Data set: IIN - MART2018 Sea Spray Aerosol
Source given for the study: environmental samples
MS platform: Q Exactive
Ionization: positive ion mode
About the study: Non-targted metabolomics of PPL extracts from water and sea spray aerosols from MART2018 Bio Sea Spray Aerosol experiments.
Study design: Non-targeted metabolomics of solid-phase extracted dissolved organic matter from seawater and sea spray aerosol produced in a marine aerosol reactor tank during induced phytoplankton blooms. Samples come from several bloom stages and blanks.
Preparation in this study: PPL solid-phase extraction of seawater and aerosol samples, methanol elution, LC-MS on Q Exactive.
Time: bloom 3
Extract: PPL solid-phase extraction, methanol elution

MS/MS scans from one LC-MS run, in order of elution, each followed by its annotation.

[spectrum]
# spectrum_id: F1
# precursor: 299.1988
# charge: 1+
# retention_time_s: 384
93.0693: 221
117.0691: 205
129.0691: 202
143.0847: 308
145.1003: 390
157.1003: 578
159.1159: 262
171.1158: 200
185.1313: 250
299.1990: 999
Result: Composition C20H27O2+; not identified further.
Peaks: 93.0693 = C7H9+ | 117.0691 = C9H9+ | 129.0691 = C10H9+ | 143.0847 = C11H11+ | 145.1003 = C11H13+ | 157.1003 = C12H13+ | 159.1159 = C12H15+ | 171.1158 = C13H15+ | 185.1313 = C14H17+ | 299.1990 = precursor

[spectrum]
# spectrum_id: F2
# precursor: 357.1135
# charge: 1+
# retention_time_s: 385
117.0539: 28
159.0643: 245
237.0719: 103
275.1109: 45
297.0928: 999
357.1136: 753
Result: C14H22NaO9+; most likely C14H22O9 as [M+Na]+. No structure assigned.
Peaks: 159.0643 = C7H11O4+ | 237.0719 = C10H14NaO5+ | 275.1109 = C12H19O7+ (loss of C2H3NaO2) | 297.0928 = C12H18NaO7+ (loss of C2H4O2) | 357.1136 = precursor
Structure candidates for C14H22O9 [M+Na]+, most likely first: [2-acetyloxy-3-(2,3-diacetyloxypropoxy)propyl] acetate, CC(=O)OCC(COCC(COC(C)=O)OC(C)=O)OC(C)=O, p=0.43 | CC(=O)OCC(COC(C)=O)OCC(COC(C)=O)OC(C)=O, p=0.13 | CC(=O)OCC(COC(C)=O)OC(COC(C)=O)COC(C)=O, p=0.09 | not listed, p=0.35

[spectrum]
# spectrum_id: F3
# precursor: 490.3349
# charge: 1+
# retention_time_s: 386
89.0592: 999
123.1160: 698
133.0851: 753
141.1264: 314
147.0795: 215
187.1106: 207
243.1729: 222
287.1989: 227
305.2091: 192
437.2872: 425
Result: C25H48NO8+; most likely C25H44O8 as [M+NH4]+. No structure assigned.
Peaks: 89.0592 = C4H9O2+ | 123.1160 = C9H15+ | 133.0851 = C6H13O3+ | 141.1264 = C9H17O+ | 147.0795 = C10H11O+ | 187.1106 = C13H15O+ | 243.1729 = C17H23O+ | 437.2872 = C25H41O6+ (loss of 2 H2O + NH3)

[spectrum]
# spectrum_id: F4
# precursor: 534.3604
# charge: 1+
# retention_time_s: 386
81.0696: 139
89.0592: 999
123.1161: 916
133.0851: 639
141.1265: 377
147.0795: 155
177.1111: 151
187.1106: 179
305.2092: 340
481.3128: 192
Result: C27H52NO9+; most likely C27H48O9 as [M+NH4]+. No structure assigned.
Peaks: 81.0696 = C6H9+ | 89.0592 = C4H9O2+ | 123.1161 = C9H15+ | 133.0851 = C6H13O3+ | 141.1265 = C9H17O+ | 147.0795 = C10H11O+ | 177.1111 = C8H17O4+ | 187.1106 = C13H15O+ | 481.3128 = C27H45O7+ (loss of 2 H2O + NH3)

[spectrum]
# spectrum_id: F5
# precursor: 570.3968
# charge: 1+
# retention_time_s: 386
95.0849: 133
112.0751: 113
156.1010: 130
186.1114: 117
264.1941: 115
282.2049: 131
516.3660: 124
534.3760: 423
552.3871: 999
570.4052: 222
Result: C31H56NO8+; most likely C31H55NO8 as [M+H]+. No structure assigned.
Peaks: 95.0849 = C7H11+ | 112.0751 = C6H10NO+ | 156.1010 = C8H14NO2+ | 186.1114 = C9H16NO3+ | 264.1941 = C16H26NO2+ | 282.2049 = C16H28NO3+ | 516.3660 = C31H50NO5+ (loss of 3 H2O) | 534.3760 = C31H52NO6+ (loss of 2 H2O) | 552.3871 = C31H54NO7+ (loss of H2O)

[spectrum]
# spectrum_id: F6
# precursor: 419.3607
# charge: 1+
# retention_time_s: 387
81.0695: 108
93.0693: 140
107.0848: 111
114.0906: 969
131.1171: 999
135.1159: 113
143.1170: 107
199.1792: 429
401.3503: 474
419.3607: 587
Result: C26H47N2O2+; most likely C26H46N2O2 as [M+H]+. No structure assigned.
Peaks: 81.0695 = C6H9+ | 93.0693 = C7H9+ | 107.0848 = C8H11+ | 114.0906 = C6H12NO+ | 131.1171 = C6H15N2O+ | 135.1159 = C10H15+ | 143.1170 = C7H15N2O+ | 199.1792 = C11H23N2O+ | 401.3503 = C26H45N2O+ (loss of H2O) | 419.3607 = precursor

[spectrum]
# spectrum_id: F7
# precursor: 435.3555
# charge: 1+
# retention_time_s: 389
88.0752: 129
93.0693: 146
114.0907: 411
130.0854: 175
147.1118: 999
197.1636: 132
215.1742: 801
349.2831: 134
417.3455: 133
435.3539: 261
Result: C26H47N2O3+; most likely C26H46N2O3 as [M+H]+. No structure assigned. Likely class: Prenol lipids.
Peaks: 88.0752 = C4H10NO+ | 93.0693 = C7H9+ | 114.0907 = C6H12NO+ | 130.0854 = C6H12NO2+ | 147.1118 = C6H15N2O2+ | 197.1636 = C11H21N2O+ | 215.1742 = C11H23N2O2+ | 349.2831 = C21H37N2O2+ (loss of C5H10O) | 417.3455 = C26H45N2O2+ (loss of H2O) | 435.3539 = precursor

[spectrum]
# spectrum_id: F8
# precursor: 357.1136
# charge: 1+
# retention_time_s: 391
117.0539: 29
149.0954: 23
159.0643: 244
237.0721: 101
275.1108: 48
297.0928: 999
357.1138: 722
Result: C14H22NaO9+; most likely C14H22O9 as [M+Na]+. No structure assigned.
Peaks: 159.0643 = C7H11O4+ | 237.0721 = C10H14NaO5+ | 275.1108 = C12H19O7+ (loss of C2H3NaO2) | 297.0928 = C12H18NaO7+ (loss of C2H4O2) | 357.1138 = precursor
Structure candidates for C14H22O9 [M+Na]+, most likely first: [2-acetyloxy-3-(2,3-diacetyloxypropoxy)propyl] acetate, CC(=O)OCC(COCC(COC(C)=O)OC(C)=O)OC(C)=O, p=0.43 | CC(=O)OCC(COC(C)=O)OCC(COC(C)=O)OC(C)=O, p=0.13 | CC(=O)OCC(COC(C)=O)OC(COC(C)=O)COC(C)=O, p=0.09 | not listed, p=0.35

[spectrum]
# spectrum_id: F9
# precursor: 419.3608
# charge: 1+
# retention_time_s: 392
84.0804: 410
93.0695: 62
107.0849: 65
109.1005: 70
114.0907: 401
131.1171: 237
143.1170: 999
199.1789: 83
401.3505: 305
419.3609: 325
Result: C26H47N2O2+; most likely C26H46N2O2 as [M+H]+. No structure assigned.
Peaks: 84.0804 = C5H10N+ | 93.0695 = C7H9+ | 107.0849 = C8H11+ | 109.1005 = C8H13+ | 114.0907 = C6H12NO+ | 131.1171 = C6H15N2O+ | 143.1170 = C7H15N2O+ | 199.1789 = C11H23N2O+ | 401.3505 = C26H45N2O+ (loss of H2O) | 419.3609 = precursor

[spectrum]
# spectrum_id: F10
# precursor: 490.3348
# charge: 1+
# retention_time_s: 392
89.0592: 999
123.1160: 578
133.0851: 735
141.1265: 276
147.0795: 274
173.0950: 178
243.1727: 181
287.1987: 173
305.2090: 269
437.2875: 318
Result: C25H48NO8+; most likely C25H44O8 as [M+NH4]+. No structure assigned.
Peaks: 89.0592 = C4H9O2+ | 123.1160 = C9H15+ | 133.0851 = C6H13O3+ | 141.1265 = C9H17O+ | 147.0795 = C10H11O+ | 173.0950 = C12H13O+ | 243.1727 = C17H23O+ | 437.2875 = C25H41O6+ (loss of 2 H2O + NH3)

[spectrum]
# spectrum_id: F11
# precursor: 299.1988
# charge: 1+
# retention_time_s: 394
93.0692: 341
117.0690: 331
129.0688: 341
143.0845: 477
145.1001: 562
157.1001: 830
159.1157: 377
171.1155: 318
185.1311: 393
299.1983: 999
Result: Composition C20H27O2+; not identified further.
Peaks: 93.0692 = C7H9+ | 117.0690 = C9H9+ | 129.0688 = C10H9+ | 143.0845 = C11H11+ | 145.1001 = C11H13+ | 157.1001 = C12H13+ | 159.1157 = C12H15+ | 171.1155 = C13H15+ | 185.1311 = C14H17+ | 299.1983 = precursor

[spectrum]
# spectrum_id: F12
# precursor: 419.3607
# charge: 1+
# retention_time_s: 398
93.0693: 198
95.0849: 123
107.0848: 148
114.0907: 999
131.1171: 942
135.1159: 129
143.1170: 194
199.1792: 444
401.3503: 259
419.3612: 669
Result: C26H47N2O2+; most likely C26H46N2O2 as [M+H]+. No structure assigned.
Peaks: 93.0693 = C7H9+ | 95.0849 = C7H11+ | 107.0848 = C8H11+ | 114.0907 = C6H12NO+ | 131.1171 = C6H15N2O+ | 135.1159 = C10H15+ | 143.1170 = C7H15N2O+ | 199.1792 = C11H23N2O+ | 401.3503 = C26H45N2O+ (loss of H2O) | 419.3612 = precursor

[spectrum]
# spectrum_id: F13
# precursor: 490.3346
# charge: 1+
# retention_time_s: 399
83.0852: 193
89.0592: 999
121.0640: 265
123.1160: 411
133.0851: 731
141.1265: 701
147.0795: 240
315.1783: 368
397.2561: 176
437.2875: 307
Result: C25H48NO8+; most likely C25H44O8 as [M+NH4]+. No structure assigned.
Peaks: 83.0852 = C6H11+ | 89.0592 = C4H9O2+ | 121.0640 = C8H9O+ | 123.1160 = C9H15+ | 133.0851 = C6H13O3+ | 141.1265 = C9H17O+ | 147.0795 = C10H11O+ | 315.1783 = C16H27O6+ | 397.2561 = C22H37O6+ (loss of C3H11NO2) | 437.2875 = C25H41O6+ (loss of 2 H2O + NH3)

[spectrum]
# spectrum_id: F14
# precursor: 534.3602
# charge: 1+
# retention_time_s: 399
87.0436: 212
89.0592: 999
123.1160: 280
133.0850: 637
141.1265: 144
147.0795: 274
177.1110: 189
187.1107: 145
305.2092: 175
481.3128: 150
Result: C27H52NO9+; most likely C27H48O9 as [M+NH4]+. No structure assigned.
Peaks: 87.0436 = C4H7O2+ | 89.0592 = C4H9O2+ | 123.1160 = C9H15+ | 133.0850 = C6H13O3+ | 141.1265 = C9H17O+ | 147.0795 = C10H11O+ | 177.1110 = C8H17O4+ | 187.1107 = C13H15O+ | 481.3128 = C27H45O7+ (loss of 2 H2O + NH3)

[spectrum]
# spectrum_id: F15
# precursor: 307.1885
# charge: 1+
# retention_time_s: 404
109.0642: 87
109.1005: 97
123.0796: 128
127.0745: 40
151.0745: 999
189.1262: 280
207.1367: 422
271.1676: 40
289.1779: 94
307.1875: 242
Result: Composition C18H27O4+; not identified further.
Peaks: 109.0642 = C7H9O+ | 109.1005 = C8H13+ | 123.0796 = C8H11O+ | 127.0745 = C7H11O2+ | 151.0745 = C9H11O2+ | 189.1262 = C13H17O+ | 207.1367 = C13H19O2+ | 271.1676 = C18H23O2+ (loss of 2 H2O) | 289.1779 = C18H25O3+ (loss of H2O) | 307.1875 = precursor

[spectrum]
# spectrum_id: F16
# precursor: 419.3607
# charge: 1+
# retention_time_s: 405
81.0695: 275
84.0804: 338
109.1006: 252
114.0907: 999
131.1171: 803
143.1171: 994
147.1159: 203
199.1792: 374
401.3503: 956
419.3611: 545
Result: C26H47N2O2+; most likely C26H46N2O2 as [M+H]+. No structure assigned.
Peaks: 81.0695 = C6H9+ | 84.0804 = C5H10N+ | 109.1006 = C8H13+ | 114.0907 = C6H12NO+ | 131.1171 = C6H15N2O+ | 143.1171 = C7H15N2O+ | 147.1159 = C11H15+ | 199.1792 = C11H23N2O+ | 401.3503 = C26H45N2O+ (loss of H2O) | 419.3611 = precursor

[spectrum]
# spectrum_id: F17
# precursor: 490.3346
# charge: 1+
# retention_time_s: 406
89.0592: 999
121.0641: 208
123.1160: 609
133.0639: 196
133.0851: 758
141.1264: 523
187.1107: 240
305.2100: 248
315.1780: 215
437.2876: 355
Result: C25H48NO8+; most likely C25H44O8 as [M+NH4]+. No structure assigned.
Peaks: 89.0592 = C4H9O2+ | 121.0641 = C8H9O+ | 123.1160 = C9H15+ | 133.0639 = C9H9O+ | 133.0851 = C6H13O3+ | 141.1264 = C9H17O+ | 187.1107 = C13H15O+ | 315.1780 = C16H27O6+ | 437.2876 = C25H41O6+ (loss of 2 H2O + NH3)

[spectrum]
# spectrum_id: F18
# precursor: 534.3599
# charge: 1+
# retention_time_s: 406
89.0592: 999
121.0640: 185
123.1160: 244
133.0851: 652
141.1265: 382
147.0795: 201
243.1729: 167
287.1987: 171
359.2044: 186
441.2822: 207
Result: C27H52NO9+; most likely C27H48O9 as [M+NH4]+. No structure assigned.
Peaks: 89.0592 = C4H9O2+ | 121.0640 = C8H9O+ | 123.1160 = C9H15+ | 133.0851 = C6H13O3+ | 141.1265 = C9H17O+ | 147.0795 = C10H11O+ | 243.1729 = C17H23O+ | 287.1987 = C19H27O2+ | 359.2044 = C18H31O7+ | 441.2822 = C24H41O7+ (loss of C3H11NO2)

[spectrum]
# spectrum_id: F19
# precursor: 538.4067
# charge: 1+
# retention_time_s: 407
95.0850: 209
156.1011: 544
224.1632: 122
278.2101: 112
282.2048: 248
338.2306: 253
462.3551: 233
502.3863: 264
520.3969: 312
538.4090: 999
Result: C31H56NO6+; most likely C31H55NO6 as [M+H]+. No structure assigned.
Peaks: 95.0850 = C7H11+ | 156.1011 = C8H14NO2+ | 224.1632 = C13H22NO2+ | 278.2101 = C17H28NO2+ | 282.2048 = C16H28NO3+ | 338.2306 = C19H32NO4+ | 462.3551 = C28H48NO4+ (loss of C3H8O2) | 502.3863 = C31H52NO4+ (loss of 2 H2O) | 520.3969 = C31H54NO5+ (loss of H2O) | 538.4090 = precursor

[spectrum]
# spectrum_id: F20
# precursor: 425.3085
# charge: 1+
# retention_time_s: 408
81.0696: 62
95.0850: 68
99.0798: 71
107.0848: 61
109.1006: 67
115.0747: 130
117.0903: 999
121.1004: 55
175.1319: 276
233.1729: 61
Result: Composition C21H45O8+; not identified further. Likely class: Organooxygen compounds.
Peaks: 81.0696 = C6H9+ | 95.0850 = C7H11+ | 99.0798 = C6H11O+ | 107.0848 = C8H11+ | 109.1006 = C8H13+ | 115.0747 = C6H11O2+ | 117.0903 = C6H13O2+ | 121.1004 = C9H13+ | 175.1319 = C9H19O3+ | 233.1729 = C12H25O4+
